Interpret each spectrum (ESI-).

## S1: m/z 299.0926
- + 0-5%: 79.017	107.049	121.028	125.059	178.026
- ++ 5-20%: 149.060 [C9H9O2-]	165.018 [C8H5O4-]
- +++ 20-50%: 299.093 [C17H15O5- precursor]
- ++++ 50-100%: 193.049 [C10H9O4-]
ID: C17H15O5-; most likely C17H16O5 as [M-H]-. No structure assigned. Likely class: Homoisoflavonoids. Estimated probability 1.00.
Ranked candidates for C17H16O5 [M-H]-: Cc1c(O)cc(O)c2c1OCC(Cc1ccc(O)cc1)C2=O, p=37%; Cc1c(O)cc2c(c1O)C(=O)C(Cc1ccc(O)cc1)CO2, p=29%; other, p=34%

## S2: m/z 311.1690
- + 0-5%: 79.955	119.049	170.004	184.019	197.027 [C9H9O3S-]	216.010	274.881
- +++ 20-50%: 183.010 [C8H7O3S-]
- ++++ 50-100%: 311.167 [C17H27O3S- precursor]
ID: C17H27O3S-; most likely C17H28O3S as [M-H]-. No structure assigned. Likely class: Benzene and substituted derivatives. Estimated probability 0.99.
Ranked candidates for C17H28O3S [M-H]-: 4-undecan-3-ylbenzenesulfonic acid, CCCCCCCCC(CC)c1ccc(S(=O)(=O)O)cc1, p=13%; 4-undecan-6-ylbenzenesulfonic acid, CCCCCC(CCCCC)c1ccc(S(=O)(=O)O)cc1, p=11%; C11-LAS, CCCCCCC(CCCC)c1ccc(S(=O)(=O)O)cc1, p=7%; 4-undecan-2-ylbenzenesulfonic acid, CCCCCCCCCC(C)c1ccc(S(=O)(=O)O)cc1, p=7%; other, p=62%

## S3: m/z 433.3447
- + 0-5%: 96.968
- ++ 5-20%: 265.157 [C12H26O4P-]
- ++++ 50-100%: 78.957 [O3P-]	433.345 [C24H50O4P- precursor]
ID: C24H50O4P-; most likely C24H51O4P as [M-H]-. No structure assigned. Likely class: Organic phosphoric acids and derivatives. Estimated probability 0.99.
Ranked candidates for C24H51O4P [M-H]-: didodecyl hydrogen phosphate, CCCCCCCCCCCCOP(=O)(O)OCCCCCCCCCCCC, p=44%; bis(2-butyloctyl) hydrogen phosphate, CCCCCCC(CCCC)COP(=O)(O)OCC(CCCC)CCCCCC, p=10%; bis(10-methylundecyl) hydrogen phosphate, CC(C)CCCCCCCCCOP(=O)(O)OCCCCCCCCCC(C)C, p=8%; Tris(2-ethylhexyl)phosphate, CCCCC(CC)COP(=O)(OCC(CC)CCCC)OCC(CC)CCCC, p=4%; other, p=34%

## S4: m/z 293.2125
- + 0-5%: 59.012 [C2H3O2-]	71.012	127.112	153.090 [C9H13O2-]	236.107	265.219	274.880	275.202 [C18H27O2- (H2O lost)]
- ++ 5-20%: 96.959	99.080 [C6H11O-]	139.112 [C9H15O-]	193.123 [C12H17O2-]
- +++ 20-50%: 171.102 [C9H15O3-]
- ++++ 50-100%: 293.212 [C18H29O3- precursor]
ID: Composition C18H29O3-; not identified further. Likely class: Fatty Acyls. Estimated probability 1.00.

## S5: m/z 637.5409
- + 0-5%: 280.238
- +++ 20-50%: 283.266
- ++++ 50-100%: 279.231 [C18H31O2-]
ID: Composition C39H73O6-; not identified further. Likely class: Glycerolipids. Estimated probability 0.93.

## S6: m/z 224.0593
- + 0-5%: 100.075	128.070
- ++ 5-20%: 192.032 [C6H10NO4S- (CH4O lost)]
- +++ 20-50%: 80.964 [HO3S-]	164.037 [C5H10NO3S- (C2H4O2 lost)]	224.059 [C7H14NO5S- precursor]
- ++++ 50-100%: 79.956
ID: Composition C7H14NO5S-; not identified further. Likely class: Carboxylic acids and derivatives. Estimated probability 0.99.

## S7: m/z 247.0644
- + 0-5%: 65.997
- ++ 5-20%: 79.956	80.964 [HO3S-]	95.951
- ++++ 50-100%: 96.958 [HO4S-]	247.064 [C10H15O5S- precursor]
ID: C10H15O5S-; most likely C10H16O5S as [M-H]-. No structure assigned. Estimated probability 0.93.

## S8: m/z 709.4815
- + 0-5%: 167.010	447.249
- ++ 5-20%: 78.957 [O3P-]	110.984 [CH4O4P-]	709.485
- ++++ 50-100%: 279.231 [C18H31O2-]
ID: C40H70O8P-; most likely C40H71O8P as [M-H]-. No structure assigned. Likely class: Glycerophospholipids. Estimated probability 0.98.
Ranked candidates for C40H71O8P [M-H]-: CCC=CCC=CCC=CCCCCCCCC(=O)OC(COC(=O)CCCCCCCC=CCCCCCCCC)COP(=O)(O)OC, p=25%; CCC=CCC=CCC=CCCCCCCCCCC(=O)OC(COC(=O)CCCCCCCC=CCCCCCC)COP(=O)(O)OC, p=7%; CCCCC=CCC=CCCCCCCCC(=O)OCC(COP(=O)(O)OCC)OC(=O)CCCCCCCC=CCC=CCCCCC, p=6%; CCCC=CCC=CCCCCCCCC(=O)OCC(COP(=O)(O)OCCC)OC(=O)CCCCCCCC=CCC=CCCCCC, p=4%; other, p=58%

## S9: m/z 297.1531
- + 0-5%: 79.955	170.004	184.019	197.027 [C9H9O3S-]	216.010
- +++ 20-50%: 183.010 [C8H7O3S-]
- ++++ 50-100%: 297.151 [C16H25O3S- precursor]
ID: C16H25O3S-; most likely C16H26O3S as [M-H]-. No structure assigned. Likely class: Benzene and substituted derivatives. Estimated probability 1.00.
Ranked candidates for C16H26O3S [M-H]-: 4-decan-3-ylbenzenesulfonic acid, CCCCCCCC(CC)c1ccc(S(=O)(=O)O)cc1, p=19%; 4-decan-2-ylbenzenesulfonic acid, CCCCCCCCC(C)c1ccc(S(=O)(=O)O)cc1, p=7%; 4-decylbenzenesulfonic acid, CCCCCCCCCCc1ccc(S(=O)(=O)O)cc1, p=5%; 4-decan-5-ylbenzenesulfonic acid, CCCCCC(CCCC)c1ccc(S(=O)(=O)O)cc1, p=4%; C10-LAS, CCCCCCC(CCC)c1ccc(S(=O)(=O)O)cc1, p=4%; other, p=61%

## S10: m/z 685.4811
- + 0-5%: 167.010 [C4H8O5P-]	423.252
- ++ 5-20%: 78.958 [O3P-]	110.983 [CH4O4P-]	685.487
- +++ 20-50%: 255.232 [C16H31O2-]
- ++++ 50-100%: 279.232 [C18H31O2-]
ID: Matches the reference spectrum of *OCC(COP(=O)(O)OC)O* with * = 2 chains, 34:2 in total: C38H71O8P, ion [M-H]-. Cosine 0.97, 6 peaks.

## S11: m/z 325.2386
- + 0-5%: 149.096 [C10H13O-]	163.112 [C11H15O-]	265.129	273.087
- ++ 5-20%: 96.959	181.049	183.010	287.094
- ++++ 50-100%: 279.232 [C18H31O2- (CH2O2 lost)]
ID: Composition C19H33O4-; not identified further. Estimated probability 0.95.

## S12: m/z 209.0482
- + 0-5%: 79.955
- +++ 20-50%: 209.050
- ++++ 50-100%: 96.959 [HO4S-]
ID: C7H13O5S-; most likely C7H14O5S as [M-H]-. No structure assigned. Likely class: Organic sulfuric acids and derivatives. Estimated probability 0.93.
Ranked candidates for C7H14O5S [M-H]-: 5-formyloxyhexane-1-sulfonic acid, CC(CCCCS(=O)(=O)O)OC=O, p=12%; other, p=88%
